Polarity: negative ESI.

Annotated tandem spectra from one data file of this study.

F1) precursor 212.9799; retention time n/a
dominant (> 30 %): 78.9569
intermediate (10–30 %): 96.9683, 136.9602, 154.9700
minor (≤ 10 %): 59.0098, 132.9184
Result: Likely formula C4H7O8P ([M-H]-, ion C4H6O8P-). Class: Organic phosphoric acids and derivatives.
Possible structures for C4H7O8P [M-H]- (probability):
  2-[carboxymethoxy(hydroxy)phosphoryl]oxyacetic acid, O=C(O)COP(=O)(O)OCC(=O)O, p=49%
  [hydroxy-(2-hydroxyacetyl)oxyphosphoryl] 2-hydroxyacetate, O=C(CO)OP(=O)(O)OC(=O)CO, p=22%
  none of these, p=29%
Annotated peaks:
  m/z 78.9569 O3P-
  m/z 96.9683 H2O4P-

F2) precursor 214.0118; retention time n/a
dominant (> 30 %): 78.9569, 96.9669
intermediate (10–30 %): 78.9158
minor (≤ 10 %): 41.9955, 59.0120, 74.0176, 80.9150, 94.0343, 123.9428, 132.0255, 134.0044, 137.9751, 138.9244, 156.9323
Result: Likely formula C4H10NO7P ([M-H]-, ion C4H9NO7P-).
Possible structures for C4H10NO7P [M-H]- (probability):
  4-(Phosphonooxy)-threonine, NC(C(=O)O)C(O)COP(=O)(O)O, p=32%
  none of these, p=68%
Annotated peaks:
  m/z 59.0120 C2H3O2-
  m/z 78.9569 O3P-

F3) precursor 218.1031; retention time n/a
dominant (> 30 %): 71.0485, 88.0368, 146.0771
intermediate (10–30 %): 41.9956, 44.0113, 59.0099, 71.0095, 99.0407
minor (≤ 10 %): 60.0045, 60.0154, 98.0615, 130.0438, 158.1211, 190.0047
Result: Putatively pantothenic acid (C9H17NO5, [M-H]-): C(=O)(NCCC(=O)O)C(O)C(C)(C)CO Isomers are not excluded.
Annotated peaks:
  m/z 71.0485 C4H7O- (piece *C(C)(C)CO)

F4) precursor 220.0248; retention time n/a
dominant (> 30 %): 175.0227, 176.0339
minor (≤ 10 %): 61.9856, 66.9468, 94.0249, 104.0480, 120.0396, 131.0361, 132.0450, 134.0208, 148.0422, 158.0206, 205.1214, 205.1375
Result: Likely formula C10H7NO5 ([M-H]-, ion C10H6NO5-).
Annotated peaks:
  m/z 132.0450 C8H6NO- (loss of C2O4)
  m/z 176.0339 C9H6NO3- (loss of CO2)

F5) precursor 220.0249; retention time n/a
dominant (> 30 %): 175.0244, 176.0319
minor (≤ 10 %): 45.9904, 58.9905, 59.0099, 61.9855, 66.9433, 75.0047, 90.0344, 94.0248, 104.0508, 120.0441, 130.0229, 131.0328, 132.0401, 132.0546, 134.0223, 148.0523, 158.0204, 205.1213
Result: Likely formula C10H7NO5 ([M-H]-, ion C10H6NO5-).
Annotated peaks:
  m/z 176.0319 C9H6NO3- (loss of CO2)

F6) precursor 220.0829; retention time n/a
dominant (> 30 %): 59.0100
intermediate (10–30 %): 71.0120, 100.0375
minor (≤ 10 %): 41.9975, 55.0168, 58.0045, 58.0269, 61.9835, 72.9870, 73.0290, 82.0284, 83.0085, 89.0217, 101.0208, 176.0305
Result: N-acetylglucosamine, C8H15NO6, [M-H]-, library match (level 2). SMILES C1(O)C(O)C(CO)OC(O)C1NC(C)=O The spectrum does not separate it from N-Acetyl-D-Mannosamine (CC(=O)NC(C=O)C(O)C(O)C(O)CO).
Annotated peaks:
  m/z 71.0120 C3H3O2-
  m/z 82.0284 C4H4NO-

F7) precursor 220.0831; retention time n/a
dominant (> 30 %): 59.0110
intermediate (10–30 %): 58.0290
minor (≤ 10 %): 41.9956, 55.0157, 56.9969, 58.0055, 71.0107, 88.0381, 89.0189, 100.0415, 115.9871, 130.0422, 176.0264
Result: N-acetylglucosamine, C8H15NO6, [M-H]-, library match (level 2). SMILES O=C(C)NC1C(O)OC(CO)C(O)C1O The spectrum does not separate it from N-Acetyl-D-Mannosamine (CC(=O)NC(C=O)C(O)C(O)C(O)CO).
Annotated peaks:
  m/z 58.0290 C2H4NO-

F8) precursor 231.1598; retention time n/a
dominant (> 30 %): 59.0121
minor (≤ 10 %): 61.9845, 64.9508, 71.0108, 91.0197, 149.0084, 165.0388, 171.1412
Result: Likely formula C12H24O4 ([M-H]-, ion C12H23O4-).
Annotated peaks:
  m/z 59.0121 C2H3O2-
